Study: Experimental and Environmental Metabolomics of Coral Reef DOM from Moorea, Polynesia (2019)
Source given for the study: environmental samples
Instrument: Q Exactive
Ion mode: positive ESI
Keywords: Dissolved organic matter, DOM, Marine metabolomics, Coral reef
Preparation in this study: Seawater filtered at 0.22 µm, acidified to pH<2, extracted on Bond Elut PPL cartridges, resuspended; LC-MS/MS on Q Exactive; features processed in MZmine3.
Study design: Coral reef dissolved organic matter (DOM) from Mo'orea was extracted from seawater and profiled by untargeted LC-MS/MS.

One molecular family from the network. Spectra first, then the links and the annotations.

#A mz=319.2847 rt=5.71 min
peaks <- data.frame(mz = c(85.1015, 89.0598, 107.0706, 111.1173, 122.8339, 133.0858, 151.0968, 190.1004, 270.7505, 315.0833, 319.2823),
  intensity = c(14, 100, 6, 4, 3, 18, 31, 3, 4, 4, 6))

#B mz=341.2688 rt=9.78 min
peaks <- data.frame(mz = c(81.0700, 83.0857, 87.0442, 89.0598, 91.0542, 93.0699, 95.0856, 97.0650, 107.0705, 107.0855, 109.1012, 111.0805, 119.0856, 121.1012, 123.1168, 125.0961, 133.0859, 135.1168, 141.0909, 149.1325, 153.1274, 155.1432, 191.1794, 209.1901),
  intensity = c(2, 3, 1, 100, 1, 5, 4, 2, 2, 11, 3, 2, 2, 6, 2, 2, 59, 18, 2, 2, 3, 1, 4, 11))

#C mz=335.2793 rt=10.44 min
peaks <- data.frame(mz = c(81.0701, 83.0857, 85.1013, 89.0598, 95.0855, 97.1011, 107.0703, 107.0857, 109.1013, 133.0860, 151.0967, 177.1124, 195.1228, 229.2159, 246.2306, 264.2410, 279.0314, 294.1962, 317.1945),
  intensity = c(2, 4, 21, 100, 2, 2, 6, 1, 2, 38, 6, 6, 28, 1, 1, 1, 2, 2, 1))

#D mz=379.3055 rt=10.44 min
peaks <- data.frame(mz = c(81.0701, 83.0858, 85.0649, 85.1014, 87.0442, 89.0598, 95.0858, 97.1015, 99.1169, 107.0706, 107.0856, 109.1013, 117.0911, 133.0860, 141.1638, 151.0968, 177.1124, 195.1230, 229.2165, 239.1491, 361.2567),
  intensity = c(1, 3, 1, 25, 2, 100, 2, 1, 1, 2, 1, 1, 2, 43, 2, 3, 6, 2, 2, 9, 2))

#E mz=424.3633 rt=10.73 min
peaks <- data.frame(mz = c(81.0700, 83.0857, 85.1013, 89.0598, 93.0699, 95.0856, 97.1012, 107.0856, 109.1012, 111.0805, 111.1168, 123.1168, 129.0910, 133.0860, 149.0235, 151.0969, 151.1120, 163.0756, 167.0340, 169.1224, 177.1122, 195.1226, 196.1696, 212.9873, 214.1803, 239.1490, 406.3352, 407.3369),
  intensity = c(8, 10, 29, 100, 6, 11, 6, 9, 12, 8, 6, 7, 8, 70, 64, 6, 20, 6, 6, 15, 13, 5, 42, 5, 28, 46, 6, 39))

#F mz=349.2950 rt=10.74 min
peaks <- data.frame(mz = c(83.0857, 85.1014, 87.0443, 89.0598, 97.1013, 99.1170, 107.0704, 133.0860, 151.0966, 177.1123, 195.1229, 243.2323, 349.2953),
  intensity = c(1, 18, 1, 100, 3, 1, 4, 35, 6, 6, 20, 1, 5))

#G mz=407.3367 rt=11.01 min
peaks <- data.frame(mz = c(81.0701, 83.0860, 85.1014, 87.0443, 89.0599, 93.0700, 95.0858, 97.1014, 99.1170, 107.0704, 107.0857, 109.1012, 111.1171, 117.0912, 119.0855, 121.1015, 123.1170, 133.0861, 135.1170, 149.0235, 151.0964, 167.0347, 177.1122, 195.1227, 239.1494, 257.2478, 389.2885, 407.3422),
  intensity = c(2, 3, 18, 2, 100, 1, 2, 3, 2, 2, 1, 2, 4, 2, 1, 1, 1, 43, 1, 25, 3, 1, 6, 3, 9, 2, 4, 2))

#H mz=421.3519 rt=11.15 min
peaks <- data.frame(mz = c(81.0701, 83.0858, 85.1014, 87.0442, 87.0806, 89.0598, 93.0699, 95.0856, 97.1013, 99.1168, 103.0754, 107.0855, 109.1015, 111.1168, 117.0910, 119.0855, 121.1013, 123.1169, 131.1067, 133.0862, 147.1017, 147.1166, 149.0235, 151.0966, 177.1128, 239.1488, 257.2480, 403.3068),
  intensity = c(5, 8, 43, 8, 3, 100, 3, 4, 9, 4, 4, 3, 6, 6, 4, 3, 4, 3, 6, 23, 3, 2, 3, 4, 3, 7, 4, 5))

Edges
G = D +C2H4 (28.0312)
H = G +CH2 (14.0153)
G = A +C4H8O2 (88.0519)
E = G +H3N (17.0266)
G = B +C2H10O2 (66.0679)
D = C +C2H4O (44.0261)
D = F +CH2O (30.0104)

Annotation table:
G: Level 3: C22H46O6 | [M+H]+ | Laureth-5 or isomer | CCCCCCCCCCCCOCCOCCOCCOCCOCCO Chain isomers are possible.
D: The ion is C20H43O6+.
H: C23H49O6+; most likely C23H48O6 as [M+H]+. No structure assigned. Confidence 0.96.
A: Tentative: Triethylene Glycol Monododecyl Ether (C18H38O4, [M+H]+), CCCCCCCCCCCCOCCOCCOCCO, or a close isomer. The spectrum does not place double bonds or branches.
E: The ion is C22H50NO6+. Likely class: Organooxygen compounds. Confidence 0.99.
B: The ion is C20H37O4+. Confidence 0.99.
C: The ion is C18H39O5+. Confidence 1.00.
F: The ion is C19H41O5+. Likely class: Organooxygen compounds.
